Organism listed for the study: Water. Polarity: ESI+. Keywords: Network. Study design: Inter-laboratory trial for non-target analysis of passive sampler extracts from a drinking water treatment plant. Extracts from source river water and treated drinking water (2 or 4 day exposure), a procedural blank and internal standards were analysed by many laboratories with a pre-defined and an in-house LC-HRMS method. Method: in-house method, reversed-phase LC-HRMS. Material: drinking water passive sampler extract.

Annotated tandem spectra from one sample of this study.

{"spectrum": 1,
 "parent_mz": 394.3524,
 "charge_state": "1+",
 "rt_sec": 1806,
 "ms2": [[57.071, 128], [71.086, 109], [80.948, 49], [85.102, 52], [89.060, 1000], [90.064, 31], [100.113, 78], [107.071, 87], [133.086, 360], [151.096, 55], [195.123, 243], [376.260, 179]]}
C21H48NO5+; most likely C21H44O5 as [M+NH4]+. No structure assigned. Likely class: Organooxygen compounds. (p = 0.95).
Chance of each structure for C21H44O5 [M+NH4]+: 2-[2-[2-(2-tridecoxyethoxy)ethoxy]ethoxy]ethanol, CCCCCCCCCCCCCOCCOCCOCCOCCO: 0.13 | 2-[2-[2-(2-tridecan-7-yloxyethoxy)ethoxy]ethoxy]ethanol, CCCCCCC(CCCCCC)OCCOCCOCCOCCO: 0.06 | CCCCCCCCCCCC(C)OCCOCCOCCOCCO (in silico): 0.04 | not listed: 0.77
Fragment ions: 57.071: C4H9+ | 71.086: C5H11+ | 85.102: C6H13+ | 107.071: C4H11O3+ | 151.096: C6H15O4+ | 195.123: C8H19O5+

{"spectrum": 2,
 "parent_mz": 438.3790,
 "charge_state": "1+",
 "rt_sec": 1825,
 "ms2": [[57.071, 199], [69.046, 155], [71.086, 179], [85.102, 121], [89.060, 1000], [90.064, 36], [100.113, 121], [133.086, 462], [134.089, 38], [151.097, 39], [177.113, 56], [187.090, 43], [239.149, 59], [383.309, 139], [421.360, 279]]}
C23H52NO6+; most likely C23H48O6 as [M+NH4]+. No structure assigned. Likely class: Organooxygen compounds. (p = 0.96).
Chance of each structure for C23H48O6 [M+NH4]+: 2-[2-[2-[2-(2-tridecoxyethoxy)ethoxy]ethoxy]ethoxy]ethanol, CCCCCCCCCCCCCOCCOCCOCCOCCOCCO: 0.30 | not listed: 0.70
Fragment ions: 57.071: C4H9+ | 71.086: C5H11+ | 85.102: C6H13+ | 239.149: C10H23O6+

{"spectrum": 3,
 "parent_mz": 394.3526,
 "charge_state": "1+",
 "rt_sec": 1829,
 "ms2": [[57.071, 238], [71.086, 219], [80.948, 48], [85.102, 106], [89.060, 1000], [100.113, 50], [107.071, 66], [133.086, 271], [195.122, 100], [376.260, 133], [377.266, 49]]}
C21H48NO5+; most likely C21H44O5 as [M+NH4]+. No structure assigned. Likely class: Organooxygen compounds. (p = 0.96).
Chance of each structure for C21H44O5 [M+NH4]+: 2-[2-[2-(2-tridecoxyethoxy)ethoxy]ethoxy]ethanol, CCCCCCCCCCCCCOCCOCCOCCOCCO: 0.30 | 2-[2-[2-[2-(11-methyldodecoxy)ethoxy]ethoxy]ethoxy]ethanol, CC(C)CCCCCCCCCCOCCOCCOCCOCCO: 0.05 | not listed: 0.65
Fragment ions: 57.071: C4H9+ | 71.086: C5H11+ | 85.102: C6H13+ | 107.071: C4H11O3+ | 195.122: C8H19O5+

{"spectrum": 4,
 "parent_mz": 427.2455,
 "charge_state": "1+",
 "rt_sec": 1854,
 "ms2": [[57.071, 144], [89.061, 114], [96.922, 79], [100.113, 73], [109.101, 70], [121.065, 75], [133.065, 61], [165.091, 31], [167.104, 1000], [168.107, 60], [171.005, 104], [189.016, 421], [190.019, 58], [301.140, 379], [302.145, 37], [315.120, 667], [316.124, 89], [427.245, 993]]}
C24H36NaO5+; most likely C24H36O5 as [M+Na]+. No structure assigned. (p = 0.95).
Chance of each structure for C24H36O5 [M+Na]+: CCCCC(CC)COC(=O)c1ccccc1C(=O)OCC(CC)CCC(C)=O (in silico): 0.08 | 2-O-octanoyl 1-O-octyl benzene-1,2-dicarboxylate, CCCCCCCCOC(=O)c1ccccc1C(=O)OC(=O)CCCCCCC: 0.05 | not listed: 0.87
Fragment ions: 57.071: C4H9+ | 109.101: C8H13+ | 121.065: C8H9O+ | 133.065: C9H9O+ | 167.104: C8H16NaO2+ | 189.016: C8H6NaO4+ | 301.140: C16H22NaO4+ | 315.120: C16H20NaO5+ | 427.245: precursor

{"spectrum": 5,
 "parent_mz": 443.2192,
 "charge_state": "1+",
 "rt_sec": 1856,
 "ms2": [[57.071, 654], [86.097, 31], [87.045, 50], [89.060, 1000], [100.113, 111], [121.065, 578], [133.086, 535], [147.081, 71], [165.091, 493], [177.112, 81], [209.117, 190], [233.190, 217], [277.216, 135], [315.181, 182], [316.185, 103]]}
Composition C24H36KO5+; not identified further. Another ion of the same compound would help confirm this. (p = 0.91).
Fragment ions: 57.071: C4H9+ | 87.045: C4H7O2+ | 121.065: C8H9O+ | 147.081: C10H11O+ | 165.091: C10H13O2+ | 209.117: C12H17O3+ | 233.190: C16H25O+ | 277.216: C18H29O2+
